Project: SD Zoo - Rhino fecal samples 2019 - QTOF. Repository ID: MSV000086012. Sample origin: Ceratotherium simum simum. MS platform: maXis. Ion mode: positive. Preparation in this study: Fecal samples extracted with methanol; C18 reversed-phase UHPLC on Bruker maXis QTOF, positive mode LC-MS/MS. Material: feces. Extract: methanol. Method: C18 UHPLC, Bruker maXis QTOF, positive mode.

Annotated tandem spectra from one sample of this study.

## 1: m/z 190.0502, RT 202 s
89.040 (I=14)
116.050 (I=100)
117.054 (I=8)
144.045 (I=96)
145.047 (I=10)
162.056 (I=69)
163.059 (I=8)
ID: Neutral formula C10H7NO3 ([M+H]+); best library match Kynurenic acid, SMILES O=C(O)c1cc(=O)c2ccccc2[nH]1.
Peak assignments: m/z 162.056 C9H8NO2+; m/z 144.045 C9H6NO+; m/z 116.050 C8H6N+; m/z 89.040 C7H5+

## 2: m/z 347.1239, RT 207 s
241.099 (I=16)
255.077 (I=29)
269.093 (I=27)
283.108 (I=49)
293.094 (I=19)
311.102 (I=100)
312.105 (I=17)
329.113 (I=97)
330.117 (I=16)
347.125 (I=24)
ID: Likely formula C17H18N2O6 ([M+H]+, ion C17H19N2O6+).
Ranked candidates for C17H18N2O6 [M+H]+: O=Cc1cc(CCC(=O)O)c(Cc2[nH]c(C=O)cc2CCC(=O)O)[nH]1: 0.20; not listed: 0.80
Peak assignments: m/z 347.125 C17H19N2O6+ precursor; m/z 329.113 C17H17N2O5+; m/z 311.102 C17H15N2O4+; m/z 293.094 C17H13N2O3+; m/z 269.093 C15H13N2O3+; m/z 255.077 C14H11N2O3+; m/z 241.099 C14H13N2O2+

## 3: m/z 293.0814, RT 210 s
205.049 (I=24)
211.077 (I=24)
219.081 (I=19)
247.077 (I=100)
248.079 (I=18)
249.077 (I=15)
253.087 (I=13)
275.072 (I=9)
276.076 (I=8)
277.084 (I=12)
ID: The ion is C18H13O4+.
Ranked candidates for C18H12O4 [M+H]+: 2,3-bis(4-hydroxyphenyl)cyclohexa-2,5-diene-1,4-dione, O=C1C=CC(=O)C(c2ccc(O)cc2)=C1c1ccc(O)cc1: 0.06; 4,5,9-trihydroxy-2-methylbenzo[b]fluoren-10-one, Cc1cc(O)c2c(c1)C=C1C(=O)c3c(O)cccc3C(O)=C12: 0.04; not listed: 0.90
Peak assignments: m/z 275.072 C18H11O3+; m/z 247.077 C17H11O2+; m/z 219.081 C16H11O+; m/z 211.077 C14H11O2+

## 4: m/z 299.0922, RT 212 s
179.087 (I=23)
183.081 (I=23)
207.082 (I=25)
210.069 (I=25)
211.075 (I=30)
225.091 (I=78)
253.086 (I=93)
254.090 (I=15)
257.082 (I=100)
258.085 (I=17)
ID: The ion is C17H15O5+.
Peak assignments: m/z 257.082 C15H13O4+; m/z 253.086 C16H13O3+; m/z 225.091 C15H13O2+; m/z 210.069 C14H10O2+•; m/z 207.082 C15H11O+; m/z 183.081 C13H11O+; m/z 179.087 C14H11+

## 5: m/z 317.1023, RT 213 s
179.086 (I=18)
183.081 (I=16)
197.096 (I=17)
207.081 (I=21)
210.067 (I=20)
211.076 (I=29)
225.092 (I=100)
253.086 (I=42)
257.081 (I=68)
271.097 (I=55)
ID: Likely formula C17H16O6 ([M+H]+, ion C17H17O6+).
Ranked candidates for C17H16O6 [M+H]+: O=C(O)Cc1cc(Cc2ccc(O)c(CC(=O)O)c2)ccc1O: 0.08; O=C(O)CCc1ccc(O)c(-c2cc(CC(=O)O)ccc2O)c1 (in silico): 0.03; not listed: 0.89
Peak assignments: m/z 271.097 C16H15O4+; m/z 257.081 C15H13O4+; m/z 253.086 C16H13O3+; m/z 225.092 C15H13O2+; m/z 211.076 C14H11O2+; m/z 207.081 C15H11O+; m/z 183.081 C13H11O+; m/z 179.086 C14H11+

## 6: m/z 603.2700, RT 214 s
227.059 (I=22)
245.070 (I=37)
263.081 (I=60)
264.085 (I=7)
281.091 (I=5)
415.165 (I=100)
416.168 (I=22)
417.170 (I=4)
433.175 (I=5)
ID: Unknown.

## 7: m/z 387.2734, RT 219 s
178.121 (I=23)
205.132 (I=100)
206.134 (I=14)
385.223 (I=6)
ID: The ion is C20H36N4NaO2+.
Peak assignments: m/z 205.132 C10H18N2NaO+; m/z 178.121 C9H17NNaO+

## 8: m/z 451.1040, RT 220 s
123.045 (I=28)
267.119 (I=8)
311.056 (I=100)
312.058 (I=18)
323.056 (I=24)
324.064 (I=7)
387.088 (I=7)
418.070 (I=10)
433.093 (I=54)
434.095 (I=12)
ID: Likely formula C24H18O9 ([M+H]+, ion C24H19O9+).
Peak assignments: m/z 433.093 C24H17O8+; m/z 387.088 C23H15O6+; m/z 323.056 C18H11O6+; m/z 311.056 C17H11O6+; m/z 267.119 C21H15+

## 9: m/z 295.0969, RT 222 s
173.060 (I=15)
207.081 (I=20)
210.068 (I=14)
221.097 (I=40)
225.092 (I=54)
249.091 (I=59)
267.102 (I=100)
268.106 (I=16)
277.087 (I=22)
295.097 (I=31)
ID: The ion is C18H15O4+.
Peak assignments: m/z 295.097 C18H15O4+ precursor; m/z 277.087 C18H13O3+; m/z 267.102 C17H15O3+; m/z 249.091 C17H13O2+; m/z 225.092 C15H13O2+; m/z 221.097 C16H13O+; m/z 210.068 C14H10O2+•; m/z 207.081 C15H11O+; m/z 173.060 C11H9O2+

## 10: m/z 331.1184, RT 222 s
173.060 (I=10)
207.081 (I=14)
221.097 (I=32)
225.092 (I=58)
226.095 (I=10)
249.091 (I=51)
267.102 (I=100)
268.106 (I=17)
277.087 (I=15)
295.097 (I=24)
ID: Likely formula C18H18O6 ([M+H]+, ion C18H19O6+).
Peak assignments: m/z 295.097 C18H15O4+; m/z 277.087 C18H13O3+; m/z 267.102 C17H15O3+; m/z 249.091 C17H13O2+; m/z 225.092 C15H13O2+; m/z 221.097 C16H13O+; m/z 207.081 C15H11O+; m/z 173.060 C11H9O2+

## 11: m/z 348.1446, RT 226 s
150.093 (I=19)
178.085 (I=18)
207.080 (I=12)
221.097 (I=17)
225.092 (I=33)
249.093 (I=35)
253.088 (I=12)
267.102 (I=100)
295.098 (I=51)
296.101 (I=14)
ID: Likely formula C18H18O6 ([M+NH4]+, ion C18H22NO6+).
Peak assignments: m/z 295.098 C18H15O4+; m/z 267.102 C17H15O3+; m/z 253.088 C16H13O3+; m/z 249.093 C17H13O2+; m/z 225.092 C15H13O2+; m/z 221.097 C16H13O+; m/z 150.093 C9H12NO+

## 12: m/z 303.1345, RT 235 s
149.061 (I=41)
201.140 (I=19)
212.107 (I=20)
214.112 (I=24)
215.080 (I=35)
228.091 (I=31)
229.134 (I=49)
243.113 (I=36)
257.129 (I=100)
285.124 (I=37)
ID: Likely formula C16H18N2O4 ([M+H]+, ion C16H19N2O4+).
Ranked candidates for C16H18N2O4 [M+H]+: C=CC1=C(C)C(=CC2=C(C)C(CCC(=O)O)C(=O)N2)NC1=O: 0.30; C=CC1=C(C)C(=O)NC1=CC1=C(C)C(CCC(=O)O)C(=O)N1: 0.22; C=C(C)N=C1CCn2c1cc1c(c2=O)COC(=O)C1(O)CC: 0.05; CC=C1Cn2c(cc3c(c2=O)COC(=O)C3(O)CC)C1=NC: 0.04; not listed: 0.39
Peak assignments: m/z 285.124 C16H17N2O3+; m/z 257.129 C15H17N2O2+; m/z 243.113 C14H15N2O2+; m/z 229.134 C14H17N2O+; m/z 228.091 C13H12N2O2+•; m/z 214.112 C13H14N2O+•; m/z 212.107 C11H16O4+•; m/z 201.140 C13H17N2+; m/z 149.061 C9H9O2+

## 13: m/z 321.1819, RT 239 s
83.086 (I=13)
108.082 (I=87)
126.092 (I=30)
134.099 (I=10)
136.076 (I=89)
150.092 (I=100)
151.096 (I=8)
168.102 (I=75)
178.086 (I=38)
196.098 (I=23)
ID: Likely formula C17H24N2O4 ([M+H]+, ion C17H25N2O4+).
Peak assignments: m/z 196.098 C10H14NO3+; m/z 178.086 C10H12NO2+; m/z 168.102 C9H14NO2+; m/z 150.092 C9H12NO+; m/z 136.076 C8H10NO+; m/z 126.092 C7H12NO+; m/z 108.082 C7H10N+; m/z 83.086 C6H11+

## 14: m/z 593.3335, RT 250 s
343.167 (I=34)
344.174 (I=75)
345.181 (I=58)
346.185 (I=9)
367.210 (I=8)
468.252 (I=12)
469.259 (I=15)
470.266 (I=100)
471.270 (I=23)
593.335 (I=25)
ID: Likely formula C33H44N4O6 ([M+H]+, ion C33H45N4O6+).
Ranked candidates for C33H44N4O6 [M+H]+: Urobilinogen, CCC1=C(C)C(Cc2[nH]c(Cc3[nH]c(CC4NC(=O)C(C)=C4CC)c(C)c3CCC(=O)O)c(CCC(=O)O)c2C)NC1=O: 0.49; CCC1=C(C)C(Cc2[nH]c(Cc3[nH]c(CC4NC(=O)C(CC)=C4C)c(C)c3CCC(=O)O)c(CCC(=O)O)c2C)NC1=O: 0.03; CCC=C(C)C(Cc1[nH]c(C=C2N=C(CC3NC(=O)C(C)=C3CC)C(C)=C2CCC(=O)O)c(CCC(=O)O)c1C)NC=O: 0.03; not listed: 0.45
Peak assignments: m/z 593.335 C33H45N4O6+ precursor; m/z 470.266 C26H36N3O5+; m/z 469.259 C28H37O6+; m/z 468.252 C26H34N3O5+; m/z 367.210 C27H27O+; m/z 343.167 C19H23N2O4+

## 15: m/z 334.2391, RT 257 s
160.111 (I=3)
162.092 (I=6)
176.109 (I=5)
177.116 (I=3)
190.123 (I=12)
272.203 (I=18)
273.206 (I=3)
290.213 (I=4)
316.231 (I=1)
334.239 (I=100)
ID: Likely formula C20H31NO3 ([M+H]+, ion C20H32NO3+).
Peak assignments: m/z 334.239 C20H32NO3+ precursor; m/z 316.231 C20H30NO2+; m/z 290.213 C18H28NO2+; m/z 272.203 C18H26NO+; m/z 190.123 C12H16NO+; m/z 177.116 C11H15NO+•; m/z 176.109 C11H14NO+; m/z 162.092 C10H12NO+

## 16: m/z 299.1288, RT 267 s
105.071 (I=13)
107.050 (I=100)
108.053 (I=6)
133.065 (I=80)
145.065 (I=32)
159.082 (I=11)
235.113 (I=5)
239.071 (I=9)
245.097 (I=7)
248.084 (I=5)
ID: C18H18O4, [M+H]+: Enterolactone or an isomer (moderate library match). O=C1OCC(Cc2cccc(O)c2)C1Cc1cccc(O)c1.
Peak assignments: m/z 245.097 C18H13O+; m/z 235.113 C17H15O+; m/z 159.082 C11H11O+; m/z 145.065 C10H9O+; m/z 133.065 C9H9O+; m/z 107.050 C7H7O+; m/z 105.071 C8H9+

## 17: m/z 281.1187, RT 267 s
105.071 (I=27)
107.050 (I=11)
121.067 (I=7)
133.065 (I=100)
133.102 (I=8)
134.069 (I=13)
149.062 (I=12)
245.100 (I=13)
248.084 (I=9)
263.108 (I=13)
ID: The ion is C18H17O3+.
Peak assignments: m/z 263.108 C18H15O2+; m/z 133.102 C10H13+; m/z 133.065 C9H9O+; m/z 121.067 C8H9O+; m/z 107.050 C7H7O+; m/z 105.071 C8H9+

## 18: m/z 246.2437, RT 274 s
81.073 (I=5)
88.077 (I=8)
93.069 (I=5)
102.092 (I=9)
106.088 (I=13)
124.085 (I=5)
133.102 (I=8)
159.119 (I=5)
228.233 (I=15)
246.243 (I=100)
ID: Likely formula C14H31NO2 ([M+H]+, ion C14H32NO2+).
Ranked candidates: 2-[decyl(2-hydroxyethyl)amino]ethanol, CCCCCCCCCCN(CCO)CCO as [M+H]+: 0.39; Myristic acid, CCCCCCCCCCCCCC(=O)O as [M+NH4]+: 0.08; not listed: 0.53
Peak assignments: m/z 246.243 C14H32NO2+ precursor; m/z 228.233 C14H30NO+; m/z 106.088 C4H12NO2+; m/z 102.092 C5H12NO+; m/z 88.077 C4H10NO+

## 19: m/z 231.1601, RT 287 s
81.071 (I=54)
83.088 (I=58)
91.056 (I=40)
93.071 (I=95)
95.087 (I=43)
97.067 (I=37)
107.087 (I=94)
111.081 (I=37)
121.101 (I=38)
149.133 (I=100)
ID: [M+H]+ of C12H22O4. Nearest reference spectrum Dodecanedioic acid, O=C(O)CCCCCCCCCCC(=O)O; the fit is partial, so an isomer is as likely. Shorthand FA 12:1;O2. Branching and double-bond position are not determined by this spectrum.
Peak assignments: m/z 149.133 C11H17+; m/z 121.101 C9H13+; m/z 111.081 C7H11O+; m/z 107.087 C8H11+; m/z 95.087 C7H11+; m/z 93.071 C7H9+; m/z 81.071 C6H9+

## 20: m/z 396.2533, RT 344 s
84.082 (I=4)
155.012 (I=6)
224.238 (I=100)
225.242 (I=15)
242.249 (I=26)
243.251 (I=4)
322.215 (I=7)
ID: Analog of LPE O-16:1; mass difference -42.0470, -C3H6. Formula C18H38NO6P, [M+H]+. Reads as C3H6 fewer (shorter chain). The formula is firmer than the structure.
Peak assignments: m/z 322.215 C15H33NO4P+; m/z 242.249 C15H32NO+; m/z 224.238 C15H30N+; m/z 155.012 C3H8O5P+; m/z 84.082 C5H10N+

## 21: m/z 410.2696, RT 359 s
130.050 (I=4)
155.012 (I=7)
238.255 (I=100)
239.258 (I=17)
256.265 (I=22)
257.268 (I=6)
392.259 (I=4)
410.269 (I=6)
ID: [M+H]+ of LPE O-14:1, C19H40NO6P.
Peak assignments: m/z 410.269 C19H41NO6P+ precursor; m/z 392.259 C19H39NO5P+; m/z 256.265 C16H34NO+; m/z 238.255 C16H32N+; m/z 155.012 C3H8O5P+; m/z 130.050 C5H8NO3+

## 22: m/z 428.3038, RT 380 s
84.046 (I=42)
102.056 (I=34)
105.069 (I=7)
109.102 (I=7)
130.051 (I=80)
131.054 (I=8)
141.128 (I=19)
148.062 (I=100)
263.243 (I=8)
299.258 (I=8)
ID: Likely formula C23H41NO6 ([M+H]+, ion C23H42NO6+). Class: Carboxylic acids and derivatives.
Peak assignments: m/z 148.062 C5H10NO4+; m/z 141.128 C9H17O+; m/z 130.051 C5H8NO3+; m/z 109.102 C8H13+; m/z 105.069 C8H9+; m/z 102.056 C4H8NO2+; m/z 84.046 C4H6NO+

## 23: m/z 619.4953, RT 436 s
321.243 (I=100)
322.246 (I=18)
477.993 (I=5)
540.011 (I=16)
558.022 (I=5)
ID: The ion is C36H68NaO6+.

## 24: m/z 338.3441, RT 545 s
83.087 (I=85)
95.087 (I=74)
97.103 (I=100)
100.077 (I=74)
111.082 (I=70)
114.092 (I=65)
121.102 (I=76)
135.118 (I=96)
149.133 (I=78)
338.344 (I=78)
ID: The ion is C22H44NO+.
Peak assignments: m/z 338.344 C22H44NO+ precursor; m/z 149.133 C11H17+; m/z 135.118 C10H15+; m/z 121.102 C9H13+; m/z 114.092 C6H12NO+; m/z 111.082 C7H11O+; m/z 100.077 C5H10NO+; m/z 97.103 C7H13+; m/z 95.087 C7H11+; m/z 83.087 C6H11+

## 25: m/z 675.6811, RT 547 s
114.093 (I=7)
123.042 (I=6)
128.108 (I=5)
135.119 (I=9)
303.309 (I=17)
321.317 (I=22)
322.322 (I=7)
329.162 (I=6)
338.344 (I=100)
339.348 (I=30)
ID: The ion is C44H87N2O2+.
Peak assignments: m/z 338.344 C22H44NO+; m/z 321.317 C22H41O+; m/z 303.309 C22H39+; m/z 135.119 C10H15+; m/z 128.108 C7H14NO+; m/z 114.093 C6H12NO+

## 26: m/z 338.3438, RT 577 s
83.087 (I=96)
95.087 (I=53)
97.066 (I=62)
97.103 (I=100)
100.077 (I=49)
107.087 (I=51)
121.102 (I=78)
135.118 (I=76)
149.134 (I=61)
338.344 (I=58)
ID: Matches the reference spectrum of FA 22:1 amide: C22H43NO, ion [M+H]+. Double-bond position and branching are not determined.
Peak assignments: m/z 338.344 C22H44NO+ precursor; m/z 149.134 C11H17+; m/z 135.118 C10H15+; m/z 121.102 C9H13+; m/z 107.087 C8H11+; m/z 100.077 C5H10NO+; m/z 97.103 C7H13+; m/z 97.066 C6H9O+; m/z 95.087 C7H11+; m/z 83.087 C6H11+

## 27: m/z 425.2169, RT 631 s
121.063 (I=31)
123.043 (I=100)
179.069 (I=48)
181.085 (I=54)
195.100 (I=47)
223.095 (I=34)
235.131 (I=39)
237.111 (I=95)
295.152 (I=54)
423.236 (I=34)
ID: Likely formula C20H34O8 ([M+Na]+, ion C20H34NaO8+).
Peak assignments: m/z 295.152 C14H24NaO5+; m/z 237.111 C11H18NaO4+; m/z 235.131 C12H20NaO3+; m/z 223.095 C10H16NaO4+; m/z 195.100 C9H16NaO3+; m/z 181.085 C8H14NaO3+; m/z 179.069 C8H12NaO3+; m/z 121.063 C6H10NaO+

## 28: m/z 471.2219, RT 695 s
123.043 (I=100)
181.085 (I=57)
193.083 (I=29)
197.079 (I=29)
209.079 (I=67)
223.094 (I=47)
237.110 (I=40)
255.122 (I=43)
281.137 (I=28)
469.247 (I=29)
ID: Not annotated.

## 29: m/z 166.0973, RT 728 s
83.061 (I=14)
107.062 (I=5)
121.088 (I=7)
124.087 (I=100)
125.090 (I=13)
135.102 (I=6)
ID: Likely formula C8H11N3O ([M+H]+, ion C8H12N3O+).
Peak assignments: m/z 124.087 C6H10N3+; m/z 107.062 C6H7N2+; m/z 83.061 C4H7N2+
